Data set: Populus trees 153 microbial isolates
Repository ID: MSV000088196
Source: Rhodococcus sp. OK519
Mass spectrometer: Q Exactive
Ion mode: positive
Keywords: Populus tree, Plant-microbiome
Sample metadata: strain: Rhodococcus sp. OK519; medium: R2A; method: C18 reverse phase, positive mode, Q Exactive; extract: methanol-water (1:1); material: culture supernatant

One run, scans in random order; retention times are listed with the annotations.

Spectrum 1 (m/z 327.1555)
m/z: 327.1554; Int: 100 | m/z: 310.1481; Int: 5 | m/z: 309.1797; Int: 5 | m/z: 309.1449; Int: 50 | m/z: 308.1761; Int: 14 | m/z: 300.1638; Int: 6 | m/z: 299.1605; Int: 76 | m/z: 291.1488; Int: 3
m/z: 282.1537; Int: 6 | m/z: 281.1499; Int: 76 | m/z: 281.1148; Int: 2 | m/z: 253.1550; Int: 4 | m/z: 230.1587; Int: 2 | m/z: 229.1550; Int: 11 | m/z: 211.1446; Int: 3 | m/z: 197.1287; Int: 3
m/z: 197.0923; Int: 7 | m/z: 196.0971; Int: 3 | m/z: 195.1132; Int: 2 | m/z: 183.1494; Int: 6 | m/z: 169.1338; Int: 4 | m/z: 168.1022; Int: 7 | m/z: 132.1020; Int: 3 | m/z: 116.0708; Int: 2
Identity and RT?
The ion is C15H23N2O6+. Retention time: 183 s.
Fragment ions: m/z 327.1554 precursor | m/z 309.1449 C15H21N2O5+ (loss of H2O) | m/z 299.1605 C14H23N2O5+ (loss of CO) | m/z 281.1499 C14H21N2O4+ (loss of CH2O2) | m/z 253.1550 C13H21N2O3+ (loss of C2H2O3) | m/z 229.1550 C11H21N2O3+ (loss of C4H2O3) | m/z 211.1446 C11H19N2O2+ | m/z 197.1287 C10H17N2O2+ | m/z 197.0923 C9H13N2O3+ | m/z 196.0971 C10H14NO3+ | m/z 183.1494 C10H19N2O+ | m/z 169.1338 C9H17N2O+ | m/z 168.1022 C9H14NO2+

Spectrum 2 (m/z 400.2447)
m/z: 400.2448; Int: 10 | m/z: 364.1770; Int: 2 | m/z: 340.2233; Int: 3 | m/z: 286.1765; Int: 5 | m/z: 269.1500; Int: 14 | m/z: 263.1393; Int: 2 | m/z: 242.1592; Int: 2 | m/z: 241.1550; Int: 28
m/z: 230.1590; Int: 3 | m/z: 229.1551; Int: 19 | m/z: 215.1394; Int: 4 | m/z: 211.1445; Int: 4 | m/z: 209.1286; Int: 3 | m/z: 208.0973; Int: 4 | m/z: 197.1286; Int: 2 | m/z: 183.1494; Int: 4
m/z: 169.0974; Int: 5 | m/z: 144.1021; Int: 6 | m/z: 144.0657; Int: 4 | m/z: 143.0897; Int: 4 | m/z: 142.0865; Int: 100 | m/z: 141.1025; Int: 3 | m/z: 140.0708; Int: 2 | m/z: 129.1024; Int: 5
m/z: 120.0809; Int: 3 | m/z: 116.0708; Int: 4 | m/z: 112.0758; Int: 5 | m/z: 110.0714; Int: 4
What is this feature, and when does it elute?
C19H34N3O6+; most likely C19H33N3O6 as [M+H]+. No structure assigned. Retention time: 138 s.
Fragment ions: m/z 400.2448 precursor | m/z 286.1765 C13H24N3O4+ | m/z 269.1500 C13H21N2O4+ | m/z 241.1550 C12H21N2O3+ | m/z 229.1551 C11H21N2O3+ | m/z 215.1394 C10H19N2O3+ | m/z 211.1445 C11H19N2O2+ | m/z 208.0973 C11H14NO3+ | m/z 169.0974 C8H13N2O2+ | m/z 144.1021 C7H14NO2+ | m/z 144.0657 C6H10NO3+ | m/z 142.0865 C7H12NO2+ | m/z 116.0708 C5H10NO2+ | m/z 112.0758 C6H10NO+

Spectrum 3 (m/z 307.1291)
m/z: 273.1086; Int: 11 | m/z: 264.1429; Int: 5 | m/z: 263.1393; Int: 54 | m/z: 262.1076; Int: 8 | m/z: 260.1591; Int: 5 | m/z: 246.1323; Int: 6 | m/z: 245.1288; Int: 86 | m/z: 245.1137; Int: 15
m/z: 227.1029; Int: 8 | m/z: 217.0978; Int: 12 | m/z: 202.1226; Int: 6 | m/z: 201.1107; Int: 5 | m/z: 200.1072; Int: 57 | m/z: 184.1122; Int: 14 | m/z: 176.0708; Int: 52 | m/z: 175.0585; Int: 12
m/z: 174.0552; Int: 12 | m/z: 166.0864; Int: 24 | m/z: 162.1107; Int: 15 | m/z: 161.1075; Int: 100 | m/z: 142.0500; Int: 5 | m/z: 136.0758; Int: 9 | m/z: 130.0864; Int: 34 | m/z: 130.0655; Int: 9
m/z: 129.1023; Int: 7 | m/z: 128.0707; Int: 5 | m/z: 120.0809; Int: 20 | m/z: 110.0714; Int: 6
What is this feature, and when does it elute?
C15H19N2O5+; most likely C15H18N2O5 as [M+H]+. No structure assigned. Retention time: 156 s.
Structure candidates for C15H18N2O5 [M+H]+, most likely first: Carbobenzoxyglycyl-proline, O=C(NCC(=O)N1CCCC1C(=O)O)OCc1ccccc1 20% | something else 80%
Fragment ions: m/z 263.1393 C14H19N2O3+ (loss of CO2) | m/z 262.1076 C14H16NO4+ (loss of CH3NO) | m/z 245.1288 C14H17N2O2+ (loss of CH2O3) | m/z 227.1029 C10H15N2O4+ (loss of C5H4O) | m/z 217.0978 C12H13N2O2+ (loss of C3H6O3) | m/z 202.1226 C13H16NO+ | m/z 200.1072 C13H14NO+ | m/z 184.1122 C13H14N+ | m/z 176.0708 C10H10NO2+ | m/z 174.0552 C10H8NO2+ | m/z 166.0864 C9H12NO2+ | m/z 161.1075 C10H13N2+ | m/z 142.0500 C6H8NO3+ | m/z 136.0758 C8H10NO+ | m/z 130.0864 C6H12NO2+ | m/z 130.0655 C9H8N+ | m/z 128.0707 C6H10NO2+

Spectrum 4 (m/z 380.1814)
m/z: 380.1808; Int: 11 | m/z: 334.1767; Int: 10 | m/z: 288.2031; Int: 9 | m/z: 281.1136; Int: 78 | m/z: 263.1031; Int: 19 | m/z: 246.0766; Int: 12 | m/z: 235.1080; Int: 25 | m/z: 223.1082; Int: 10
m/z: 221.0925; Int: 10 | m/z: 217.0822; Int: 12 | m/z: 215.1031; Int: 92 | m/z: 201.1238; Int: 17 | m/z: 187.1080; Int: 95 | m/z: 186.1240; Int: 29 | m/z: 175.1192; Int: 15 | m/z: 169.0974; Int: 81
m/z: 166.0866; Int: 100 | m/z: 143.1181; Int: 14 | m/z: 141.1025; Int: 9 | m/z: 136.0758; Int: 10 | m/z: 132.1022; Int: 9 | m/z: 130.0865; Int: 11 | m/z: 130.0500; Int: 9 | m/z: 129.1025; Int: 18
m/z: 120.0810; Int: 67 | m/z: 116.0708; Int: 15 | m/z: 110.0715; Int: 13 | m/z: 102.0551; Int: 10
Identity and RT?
C18H26N3O6+; most likely C18H25N3O6 as [M+H]+. No structure assigned. Retention time: 139 s.
Structure candidates for C18H25N3O6 [M+H]+, most likely first: Val-Asp-Phe, CC(C)C(N)C(=O)NC(CC(=O)O)C(=O)NC(Cc1ccccc1)C(=O)O 43% | something else 57%
Fragment ions: m/z 380.1808 precursor | m/z 334.1767 C17H24N3O4+ (loss of CH2O2) | m/z 281.1136 C13H17N2O5+ (loss of C5H9NO) | m/z 263.1031 C13H15N2O4+ | m/z 246.0766 C13H12NO4+ | m/z 235.1080 C12H15N2O3+ | m/z 223.1082 C11H15N2O3+ | m/z 221.0925 C11H13N2O3+ | m/z 217.0822 C8H13N2O5+ | m/z 215.1031 C9H15N2O4+ | m/z 201.1238 C9H17N2O3+ | m/z 187.1080 C8H15N2O3+ | m/z 186.1240 C8H16N3O2+ | m/z 169.0974 C8H13N2O2+ | m/z 166.0866 C9H12NO2+ | m/z 143.1181 C7H15N2O+ | m/z 141.1025 C7H13N2O+ | m/z 136.0758 C8H10NO+ | m/z 132.1022 C6H14NO2+ | m/z 130.0865 C6H12NO2+ | m/z 130.0500 C5H8NO3+ | m/z 116.0708 C5H10NO2+ | m/z 110.0715 C5H8N3+ | m/z 102.0551 C4H8NO2+

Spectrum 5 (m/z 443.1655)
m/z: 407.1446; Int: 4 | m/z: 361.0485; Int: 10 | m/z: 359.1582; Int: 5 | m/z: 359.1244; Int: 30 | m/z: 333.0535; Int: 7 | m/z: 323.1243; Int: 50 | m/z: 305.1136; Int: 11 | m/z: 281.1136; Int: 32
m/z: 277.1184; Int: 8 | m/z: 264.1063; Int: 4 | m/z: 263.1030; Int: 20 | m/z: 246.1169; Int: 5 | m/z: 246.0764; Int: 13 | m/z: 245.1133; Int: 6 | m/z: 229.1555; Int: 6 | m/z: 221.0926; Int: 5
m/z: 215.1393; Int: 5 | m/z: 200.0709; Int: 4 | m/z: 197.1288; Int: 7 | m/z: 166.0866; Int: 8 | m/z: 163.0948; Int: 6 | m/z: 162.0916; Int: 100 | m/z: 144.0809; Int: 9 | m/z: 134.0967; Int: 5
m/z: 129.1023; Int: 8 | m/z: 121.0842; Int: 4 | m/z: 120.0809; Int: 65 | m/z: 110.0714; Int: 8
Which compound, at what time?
C19H27N2O10+; most likely C19H26N2O10 as [M+H]+. No structure assigned. Retention time: 94 s.
Fragment ions: m/z 359.1244 C18H19N2O6+ (loss of CH8O4) | m/z 323.1243 C15H19N2O6+ | m/z 305.1136 C15H17N2O5+ | m/z 281.1136 C13H17N2O5+ | m/z 277.1184 C14H17N2O4+ | m/z 263.1030 C13H15N2O4+ | m/z 246.0764 C13H12NO4+ | m/z 245.1133 C10H17N2O5+ | m/z 229.1555 C11H21N2O3+ | m/z 221.0926 C11H13N2O3+ | m/z 215.1393 C10H19N2O3+ | m/z 197.1288 C10H17N2O2+ | m/z 166.0866 C9H12NO2+ | m/z 162.0916 C10H12NO+ | m/z 144.0809 C10H10N+ | m/z 134.0967 C9H12N+

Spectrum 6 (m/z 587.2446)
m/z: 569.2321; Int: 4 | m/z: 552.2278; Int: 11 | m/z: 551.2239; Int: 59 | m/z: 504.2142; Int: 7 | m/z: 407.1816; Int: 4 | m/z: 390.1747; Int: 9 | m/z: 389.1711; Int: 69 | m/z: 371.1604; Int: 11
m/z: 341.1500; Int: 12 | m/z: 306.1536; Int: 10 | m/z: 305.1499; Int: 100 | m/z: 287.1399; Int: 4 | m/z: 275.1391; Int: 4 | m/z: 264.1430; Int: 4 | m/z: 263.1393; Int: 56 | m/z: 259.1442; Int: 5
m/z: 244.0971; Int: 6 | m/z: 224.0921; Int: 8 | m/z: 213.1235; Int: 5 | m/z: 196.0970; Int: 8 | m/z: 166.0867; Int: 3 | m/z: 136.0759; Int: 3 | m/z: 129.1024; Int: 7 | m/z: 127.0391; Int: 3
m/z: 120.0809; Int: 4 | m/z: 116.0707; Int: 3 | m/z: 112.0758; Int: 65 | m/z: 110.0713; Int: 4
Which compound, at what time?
C26H39N2O13+; most likely C26H38N2O13 as [M+H]+. No structure assigned. Retention time: 165 s.
Fragment ions: m/z 551.2239 C26H35N2O11+ (loss of 2 H2O) | m/z 407.1816 C20H27N2O7+ | m/z 389.1711 C20H25N2O6+ | m/z 305.1499 C16H21N2O4+ | m/z 275.1391 C15H19N2O3+ | m/z 263.1393 C14H19N2O3+ | m/z 259.1442 C15H19N2O2+ | m/z 244.0971 C14H14NO3+ | m/z 224.0921 C11H14NO4+ | m/z 213.1235 C10H17N2O3+ | m/z 196.0970 C10H14NO3+ | m/z 112.0758 C6H10NO+

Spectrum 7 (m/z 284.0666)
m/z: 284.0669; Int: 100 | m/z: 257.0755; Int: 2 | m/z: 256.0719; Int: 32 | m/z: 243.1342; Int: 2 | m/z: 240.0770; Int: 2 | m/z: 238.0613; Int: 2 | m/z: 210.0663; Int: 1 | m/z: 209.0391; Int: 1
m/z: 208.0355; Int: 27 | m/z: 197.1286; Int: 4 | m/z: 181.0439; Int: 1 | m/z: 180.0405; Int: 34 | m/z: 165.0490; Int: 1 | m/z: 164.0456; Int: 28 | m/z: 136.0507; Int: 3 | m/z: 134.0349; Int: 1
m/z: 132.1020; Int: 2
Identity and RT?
C14H10N3O4+; most likely C14H9N3O4 as [M+H]+. No structure assigned. Retention time: 143 s.
Fragment ions: m/z 284.0669 precursor | m/z 256.0719 C13H10N3O3+ (loss of CO) | m/z 240.0770 C13H10N3O2+ (loss of CO2) | m/z 238.0613 C13H8N3O2+ (loss of CH2O2) | m/z 208.0355 C8H6N3O4+ (loss of C6H4) | m/z 180.0405 C7H6N3O3+ | m/z 164.0456 C7H6N3O2+ | m/z 136.0507 C6H6N3O+

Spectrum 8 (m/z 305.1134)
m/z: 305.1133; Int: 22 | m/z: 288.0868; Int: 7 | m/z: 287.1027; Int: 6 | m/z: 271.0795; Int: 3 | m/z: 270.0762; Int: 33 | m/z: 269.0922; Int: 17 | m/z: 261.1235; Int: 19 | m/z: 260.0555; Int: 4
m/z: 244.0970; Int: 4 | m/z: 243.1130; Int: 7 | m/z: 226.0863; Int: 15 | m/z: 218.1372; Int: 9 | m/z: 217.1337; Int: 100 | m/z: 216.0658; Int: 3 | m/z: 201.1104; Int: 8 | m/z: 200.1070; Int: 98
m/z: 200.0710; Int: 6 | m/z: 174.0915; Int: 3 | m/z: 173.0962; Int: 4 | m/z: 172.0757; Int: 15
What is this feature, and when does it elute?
The ion is C15H17N2O5+. Retention time: 97 s.
Fragment ions: m/z 305.1133 precursor | m/z 288.0868 C15H14NO5+ (loss of NH3) | m/z 287.1027 C15H15N2O4+ (loss of H2O) | m/z 270.0762 C15H12NO4+ (loss of H2O + NH3) | m/z 269.0922 C15H13N2O3+ (loss of 2 H2O) | m/z 261.1235 C14H17N2O3+ (loss of CO2) | m/z 244.0970 C14H14NO3+ (loss of CH3NO2) | m/z 243.1130 C14H15N2O2+ (loss of CH2O3) | m/z 226.0863 C14H12NO2+ (loss of CH5NO3) | m/z 217.1337 C13H17N2O+ (loss of C2O4) | m/z 200.1070 C13H14NO+ | m/z 200.0710 C12H10NO2+ | m/z 172.0757 C11H10NO+

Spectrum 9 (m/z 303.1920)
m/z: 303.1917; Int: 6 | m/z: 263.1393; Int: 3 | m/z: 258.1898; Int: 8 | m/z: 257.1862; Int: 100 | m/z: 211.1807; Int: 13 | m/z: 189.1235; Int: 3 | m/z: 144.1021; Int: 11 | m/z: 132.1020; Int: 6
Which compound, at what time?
C14H27N2O5+; most likely C14H26N2O5 as [M+H]+. No structure assigned. Class: Carboxylic acids and derivatives. Retention time: 156 s.
Fragment ions: m/z 303.1917 precursor | m/z 257.1862 C13H25N2O3+ (loss of CH2O2) | m/z 211.1807 C12H23N2O+ (loss of C2H4O4) | m/z 144.1021 C7H14NO2+ | m/z 132.1020 C6H14NO2+

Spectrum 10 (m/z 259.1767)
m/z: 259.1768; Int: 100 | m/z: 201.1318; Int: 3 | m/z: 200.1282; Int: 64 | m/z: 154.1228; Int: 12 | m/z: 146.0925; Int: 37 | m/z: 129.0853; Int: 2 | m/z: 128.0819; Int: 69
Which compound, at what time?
C11H23N4O3+; most likely C11H22N4O3 as [M+H]+. No structure assigned. Retention time: 100 s.
Fragment ions: m/z 259.1768 precursor | m/z 200.1282 C10H18NO3+ (loss of CH5N3) | m/z 154.1228 C9H16NO+ | m/z 146.0925 C5H12N3O2+ | m/z 128.0819 C5H10N3O+

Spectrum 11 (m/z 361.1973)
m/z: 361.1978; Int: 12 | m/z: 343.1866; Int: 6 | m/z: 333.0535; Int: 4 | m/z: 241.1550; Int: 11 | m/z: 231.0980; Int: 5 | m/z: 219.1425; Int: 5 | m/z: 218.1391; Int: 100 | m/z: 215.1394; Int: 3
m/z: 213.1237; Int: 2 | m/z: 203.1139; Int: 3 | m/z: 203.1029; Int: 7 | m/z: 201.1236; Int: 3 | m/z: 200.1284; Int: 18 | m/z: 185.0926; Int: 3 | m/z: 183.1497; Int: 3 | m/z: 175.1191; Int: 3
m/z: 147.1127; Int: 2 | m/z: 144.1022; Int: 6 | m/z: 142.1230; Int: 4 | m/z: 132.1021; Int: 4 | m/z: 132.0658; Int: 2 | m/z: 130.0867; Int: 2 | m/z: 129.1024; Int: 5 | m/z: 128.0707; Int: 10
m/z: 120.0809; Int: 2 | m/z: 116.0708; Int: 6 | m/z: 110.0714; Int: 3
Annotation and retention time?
C16H29N2O7+ fits the precursor and fragments; [M+H]+ of C16H28N2O7. Structure not assigned. Retention time: 86 s.
Fragment ions: m/z 361.1978 precursor | m/z 343.1866 C16H27N2O6+ (loss of H2O) | m/z 241.1550 C12H21N2O3+ | m/z 231.0980 C9H15N2O5+ | m/z 218.1391 C10H20NO4+ | m/z 203.1029 C8H15N2O4+ | m/z 200.1284 C10H18NO3+ | m/z 144.1022 C7H14NO2+ | m/z 128.0707 C6H10NO2+ | m/z 116.0708 C5H10NO2+

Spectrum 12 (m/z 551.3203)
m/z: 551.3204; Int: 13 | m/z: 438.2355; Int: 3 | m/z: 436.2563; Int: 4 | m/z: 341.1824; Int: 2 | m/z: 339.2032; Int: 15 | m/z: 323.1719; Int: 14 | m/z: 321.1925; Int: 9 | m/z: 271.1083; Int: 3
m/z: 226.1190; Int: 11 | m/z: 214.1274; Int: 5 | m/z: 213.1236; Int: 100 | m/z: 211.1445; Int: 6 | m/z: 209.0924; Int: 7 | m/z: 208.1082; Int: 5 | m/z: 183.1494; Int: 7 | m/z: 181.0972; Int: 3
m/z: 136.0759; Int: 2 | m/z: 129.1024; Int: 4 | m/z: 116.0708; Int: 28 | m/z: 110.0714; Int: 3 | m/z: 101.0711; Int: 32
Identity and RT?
C26H43N6O7+; most likely C26H42N6O7 as [M+H]+. No structure assigned. Class: Polypeptides. Retention time: 141 s.
Fragment ions: m/z 551.3204 precursor | m/z 339.2032 C16H27N4O4+ | m/z 323.1719 C15H23N4O4+ | m/z 321.1925 C16H25N4O3+ | m/z 226.1190 C10H16N3O3+ | m/z 213.1236 C10H17N2O3+ | m/z 211.1445 C11H19N2O2+ | m/z 209.0924 C10H13N2O3+ | m/z 208.1082 C10H14N3O2+ | m/z 183.1494 C10H19N2O+ | m/z 116.0708 C5H10NO2+ | m/z 101.0711 C4H9N2O+

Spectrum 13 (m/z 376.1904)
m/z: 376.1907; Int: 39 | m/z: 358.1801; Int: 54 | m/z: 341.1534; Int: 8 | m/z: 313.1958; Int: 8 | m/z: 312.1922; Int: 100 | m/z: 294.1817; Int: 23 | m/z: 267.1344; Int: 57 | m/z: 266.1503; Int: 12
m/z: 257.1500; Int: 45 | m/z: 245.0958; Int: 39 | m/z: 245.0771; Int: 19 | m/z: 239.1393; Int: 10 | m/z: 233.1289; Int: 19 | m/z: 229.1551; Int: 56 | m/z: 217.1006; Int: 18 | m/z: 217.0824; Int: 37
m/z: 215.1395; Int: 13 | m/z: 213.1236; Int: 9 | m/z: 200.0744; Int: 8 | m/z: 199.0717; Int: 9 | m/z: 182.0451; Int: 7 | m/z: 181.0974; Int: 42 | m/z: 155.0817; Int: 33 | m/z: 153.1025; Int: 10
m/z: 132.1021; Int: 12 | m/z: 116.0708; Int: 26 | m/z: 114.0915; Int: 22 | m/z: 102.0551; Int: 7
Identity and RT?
C16H30N3O5S+; most likely C16H29N3O5S as [M+H]+. No structure assigned. Retention time: 79 s.
Fragment ions: m/z 376.1907 precursor | m/z 358.1801 C16H28N3O4S+ (loss of H2O) | m/z 341.1534 C16H25N2O4S+ (loss of H2O + NH3) | m/z 312.1922 C15H26N3O4+ (loss of CH4OS) | m/z 294.1817 C15H24N3O3+ (loss of CH6O2S) | m/z 267.1344 C13H19N2O4+ | m/z 266.1503 C13H20N3O3+ | m/z 257.1500 C12H21N2O4+ | m/z 245.0958 C10H17N2O3S+ | m/z 239.1393 C12H19N2O3+ | m/z 233.1289 C13H17N2O2+ | m/z 229.1551 C11H21N2O3+ | m/z 217.1006 C9H17N2O2S+ | m/z 217.0824 C8H13N2O5+ | m/z 215.1395 C10H19N2O3+ | m/z 213.1236 C10H17N2O3+ | m/z 200.0744 C9H14NO2S+ | m/z 199.0717 C8H11N2O4+ | m/z 182.0451 C8H8NO4+ | m/z 181.0974 C9H13N2O2+ | m/z 155.0817 C7H11N2O2+ | m/z 153.1025 C8H13N2O+ | m/z 132.1021 C6H14NO2+ | m/z 116.0708 C5H10NO2+ | m/z 114.0915 C6H12NO+ | m/z 102.0551 C4H8NO2+

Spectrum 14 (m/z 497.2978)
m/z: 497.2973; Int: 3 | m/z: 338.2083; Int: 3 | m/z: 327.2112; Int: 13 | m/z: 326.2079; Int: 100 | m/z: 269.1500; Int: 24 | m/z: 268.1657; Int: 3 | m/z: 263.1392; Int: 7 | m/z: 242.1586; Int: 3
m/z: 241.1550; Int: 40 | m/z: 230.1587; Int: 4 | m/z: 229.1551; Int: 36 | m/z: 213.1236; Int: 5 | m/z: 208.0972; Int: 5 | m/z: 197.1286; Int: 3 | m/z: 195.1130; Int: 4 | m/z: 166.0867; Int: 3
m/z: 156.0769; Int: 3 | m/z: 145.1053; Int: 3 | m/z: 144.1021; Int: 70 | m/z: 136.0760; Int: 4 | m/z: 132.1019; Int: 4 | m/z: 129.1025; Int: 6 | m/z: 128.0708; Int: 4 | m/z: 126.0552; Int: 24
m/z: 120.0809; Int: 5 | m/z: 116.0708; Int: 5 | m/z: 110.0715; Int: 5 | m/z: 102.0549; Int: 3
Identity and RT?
C24H41N4O7+; most likely C24H40N4O7 as [M+H]+. No structure assigned. Retention time: 184 s.
Fragment ions: m/z 497.2973 precursor | m/z 326.2079 C16H28N3O4+ | m/z 269.1500 C13H21N2O4+ | m/z 263.1392 C14H19N2O3+ | m/z 241.1550 C12H21N2O3+ | m/z 229.1551 C11H21N2O3+ | m/z 213.1236 C10H17N2O3+ | m/z 208.0972 C11H14NO3+ | m/z 195.1130 C10H15N2O2+ | m/z 144.1021 C7H14NO2+ | m/z 132.1019 C6H14NO2+ | m/z 126.0552 C6H8NO2+ | m/z 116.0708 C5H10NO2+ | m/z 110.0715 C5H8N3+

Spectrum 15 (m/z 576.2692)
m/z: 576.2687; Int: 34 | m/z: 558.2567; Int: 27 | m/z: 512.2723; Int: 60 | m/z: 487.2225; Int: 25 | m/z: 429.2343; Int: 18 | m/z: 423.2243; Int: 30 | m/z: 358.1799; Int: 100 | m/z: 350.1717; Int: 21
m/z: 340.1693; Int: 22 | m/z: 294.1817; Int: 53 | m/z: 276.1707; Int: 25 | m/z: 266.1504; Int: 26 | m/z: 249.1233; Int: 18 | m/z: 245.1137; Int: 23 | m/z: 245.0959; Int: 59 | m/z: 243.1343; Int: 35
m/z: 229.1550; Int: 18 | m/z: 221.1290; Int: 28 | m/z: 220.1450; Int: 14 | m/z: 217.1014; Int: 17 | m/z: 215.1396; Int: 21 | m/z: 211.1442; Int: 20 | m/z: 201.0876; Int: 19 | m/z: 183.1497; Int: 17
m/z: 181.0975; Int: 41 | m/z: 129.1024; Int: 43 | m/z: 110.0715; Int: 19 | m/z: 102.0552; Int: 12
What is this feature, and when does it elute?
C24H42N5O9S+; most likely C24H41N5O9S as [M+H]+. No structure assigned. Retention time: 98 s.
Fragment ions: m/z 576.2687 precursor | m/z 512.2723 C23H38N5O8+ (loss of CH4OS) | m/z 487.2225 C21H35N4O7S+ (loss of C3H7NO2) | m/z 429.2343 C19H33N4O7+ | m/z 423.2243 C20H31N4O6+ | m/z 358.1799 C16H28N3O4S+ | m/z 350.1717 C17H24N3O5+ | m/z 340.1693 C16H26N3O3S+ | m/z 294.1817 C15H24N3O3+ | m/z 276.1707 C15H22N3O2+ | m/z 266.1504 C13H20N3O3+ | m/z 249.1233 C13H17N2O3+ | m/z 245.1137 C10H17N2O5+ | m/z 243.1343 C11H19N2O4+ | m/z 229.1550 C11H21N2O3+ | m/z 221.1290 C12H17N2O2+ | m/z 220.1450 C12H18N3O+ | m/z 215.1396 C10H19N2O3+ | m/z 211.1442 C11H19N2O2+ | m/z 201.0876 C8H13N2O4+ | m/z 183.1497 C10H19N2O+ | m/z 181.0975 C9H13N2O2+ | m/z 110.0715 C5H8N3+ | m/z 102.0552 C4H8NO2+

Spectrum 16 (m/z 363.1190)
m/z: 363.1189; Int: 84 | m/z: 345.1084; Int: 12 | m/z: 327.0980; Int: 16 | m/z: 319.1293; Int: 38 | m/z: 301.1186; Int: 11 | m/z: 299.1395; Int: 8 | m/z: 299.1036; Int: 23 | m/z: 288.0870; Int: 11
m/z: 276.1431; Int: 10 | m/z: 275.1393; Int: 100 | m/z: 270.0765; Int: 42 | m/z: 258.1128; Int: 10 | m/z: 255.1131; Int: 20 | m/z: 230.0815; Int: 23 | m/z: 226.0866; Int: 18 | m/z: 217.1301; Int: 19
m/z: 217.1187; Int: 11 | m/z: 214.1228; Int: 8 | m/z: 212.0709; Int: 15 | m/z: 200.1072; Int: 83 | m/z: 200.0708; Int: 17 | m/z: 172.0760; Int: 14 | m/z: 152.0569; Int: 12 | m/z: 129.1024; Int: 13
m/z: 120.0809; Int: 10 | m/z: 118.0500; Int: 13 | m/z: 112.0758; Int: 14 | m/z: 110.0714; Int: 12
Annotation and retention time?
Tentative composition C17H19N2O7+. Retention time: 115 s.
Fragment ions: m/z 363.1189 precursor | m/z 345.1084 C17H17N2O6+ (loss of H2O) | m/z 327.0980 C17H15N2O5+ (loss of 2 H2O) | m/z 319.1293 C16H19N2O5+ (loss of CO2) | m/z 301.1186 C16H17N2O4+ (loss of CH2O3) | m/z 299.1036 C16H15N2O4+ (loss of CH2O2 + H2O) | m/z 288.0870 C15H14NO5+ (loss of C2H5NO2) | m/z 275.1393 C15H19N2O3+ (loss of C2O4) | m/z 270.0765 C15H12NO4+ (loss of C2H7NO3) | m/z 258.1128 C15H16NO3+ | m/z 255.1131 C15H15N2O2+ | m/z 230.0815 C13H12NO3+ | m/z 226.0866 C14H12NO2+ | m/z 214.1228 C14H16NO+ | m/z 212.0709 C13H10NO2+ | m/z 200.1072 C13H14NO+ | m/z 200.0708 C12H10NO2+ | m/z 172.0760 C11H10NO+ | m/z 118.0500 C4H8NO3+ | m/z 112.0758 C6H10NO+

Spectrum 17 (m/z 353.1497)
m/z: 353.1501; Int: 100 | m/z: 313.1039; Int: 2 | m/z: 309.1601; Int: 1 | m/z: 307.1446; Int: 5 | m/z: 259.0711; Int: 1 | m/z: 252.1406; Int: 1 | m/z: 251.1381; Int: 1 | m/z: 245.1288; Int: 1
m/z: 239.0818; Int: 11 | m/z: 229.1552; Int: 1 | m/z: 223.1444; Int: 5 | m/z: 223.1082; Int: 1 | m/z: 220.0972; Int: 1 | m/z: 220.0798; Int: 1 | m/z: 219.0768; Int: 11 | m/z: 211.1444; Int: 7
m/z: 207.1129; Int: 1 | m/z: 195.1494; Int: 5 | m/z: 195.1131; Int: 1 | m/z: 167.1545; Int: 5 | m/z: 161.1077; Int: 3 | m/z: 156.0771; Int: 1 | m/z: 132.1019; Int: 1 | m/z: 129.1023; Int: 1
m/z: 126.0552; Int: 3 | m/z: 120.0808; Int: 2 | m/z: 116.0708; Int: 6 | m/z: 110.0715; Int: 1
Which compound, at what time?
C20H21N2O4+; most likely C20H20N2O4 as [M+H]+. No structure assigned. Retention time: 169 s.
Fragment ions: m/z 353.1501 precursor | m/z 309.1601 C19H21N2O2+ (loss of CO2) | m/z 307.1446 C19H19N2O2+ (loss of CH2O2) | m/z 259.0711 C13H11N2O4+ (loss of C7H10) | m/z 245.1288 C14H17N2O2+ | m/z 239.0818 C14H11N2O2+ | m/z 223.1082 C11H15N2O3+ | m/z 220.0972 C12H14NO3+ | m/z 219.0768 C11H11N2O3+ | m/z 207.1129 C11H15N2O2+ | m/z 195.1131 C10H15N2O2+ | m/z 161.1077 C10H13N2+ | m/z 132.1019 C6H14NO2+ | m/z 126.0552 C6H8NO2+ | m/z 116.0708 C5H10NO2+

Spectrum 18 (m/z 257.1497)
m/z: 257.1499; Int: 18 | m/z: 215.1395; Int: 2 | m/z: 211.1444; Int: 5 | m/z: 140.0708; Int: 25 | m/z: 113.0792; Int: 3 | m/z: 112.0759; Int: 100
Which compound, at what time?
The ion is C12H21N2O4+. Retention time: 110 s.
Fragment ions: m/z 257.1499 precursor | m/z 211.1444 C11H19N2O2+ (loss of CH2O2) | m/z 140.0708 C7H10NO2+ | m/z 112.0759 C6H10NO+

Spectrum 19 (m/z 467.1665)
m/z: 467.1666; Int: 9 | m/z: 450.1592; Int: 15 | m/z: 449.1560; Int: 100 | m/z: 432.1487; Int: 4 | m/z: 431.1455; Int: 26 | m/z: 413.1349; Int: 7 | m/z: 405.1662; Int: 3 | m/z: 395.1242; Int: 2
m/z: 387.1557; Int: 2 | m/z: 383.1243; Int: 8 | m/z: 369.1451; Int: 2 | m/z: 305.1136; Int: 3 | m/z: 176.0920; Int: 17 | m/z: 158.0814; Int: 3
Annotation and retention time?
Ion C21H27N2O10+; neutral C21H26N2O10, RDBE 10; structure open. Retention time: 101 s.
Fragment ions: m/z 467.1666 precursor | m/z 449.1560 C21H25N2O9+ (loss of H2O) | m/z 431.1455 C21H23N2O8+ (loss of 2 H2O) | m/z 413.1349 C21H21N2O7+ (loss of 3 H2O) | m/z 383.1243 C20H19N2O6+ (loss of CH8O4) | m/z 176.0920 C7H14NO4+

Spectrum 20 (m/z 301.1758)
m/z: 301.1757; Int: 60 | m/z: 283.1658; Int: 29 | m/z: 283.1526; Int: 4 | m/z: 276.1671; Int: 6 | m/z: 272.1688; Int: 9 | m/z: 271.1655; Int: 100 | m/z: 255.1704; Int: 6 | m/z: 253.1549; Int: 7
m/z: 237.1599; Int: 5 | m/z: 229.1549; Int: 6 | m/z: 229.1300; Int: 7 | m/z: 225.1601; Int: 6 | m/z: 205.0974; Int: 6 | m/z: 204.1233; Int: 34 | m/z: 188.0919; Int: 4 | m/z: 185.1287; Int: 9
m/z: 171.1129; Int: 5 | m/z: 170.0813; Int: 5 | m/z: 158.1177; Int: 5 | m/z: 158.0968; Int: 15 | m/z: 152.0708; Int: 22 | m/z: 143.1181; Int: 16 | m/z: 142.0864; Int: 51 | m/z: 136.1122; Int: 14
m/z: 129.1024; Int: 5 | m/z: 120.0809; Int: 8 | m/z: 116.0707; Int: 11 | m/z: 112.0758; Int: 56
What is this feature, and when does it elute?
C14H25N2O5+; most likely C14H24N2O5 as [M+H]+. No structure assigned. Retention time: 129 s.
Fragment ions: m/z 301.1757 precursor | m/z 283.1658 C14H23N2O4+ (loss of H2O) | m/z 271.1655 C13H23N2O4+ (loss of CH2O) | m/z 255.1704 C13H23N2O3+ (loss of CH2O2) | m/z 253.1549 C13H21N2O3+ (loss of CH4O2) | m/z 237.1599 C13H21N2O2+ (loss of CH2O2 + H2O) | m/z 229.1549 C11H21N2O3+ (loss of C3H4O2) | m/z 225.1601 C12H21N2O2+ (loss of C2H4O3) | m/z 205.0974 C11H13N2O2+ (loss of C3H12O3) | m/z 204.1233 C9H18NO4+ (loss of C5H7NO) | m/z 188.0919 C8H14NO4+ | m/z 185.1287 C9H17N2O2+ | m/z 171.1129 C8H15N2O2+ | m/z 170.0813 C8H12NO3+ | m/z 158.1177 C8H16NO2+ | m/z 158.0968 C11H12N+ | m/z 152.0708 C8H10NO2+ | m/z 143.1181 C7H15N2O+ | m/z 142.0864 C7H12NO2+ | m/z 136.1122 C9H14N+ | m/z 116.0707 C5H10NO2+ | m/z 112.0758 C6H10NO+
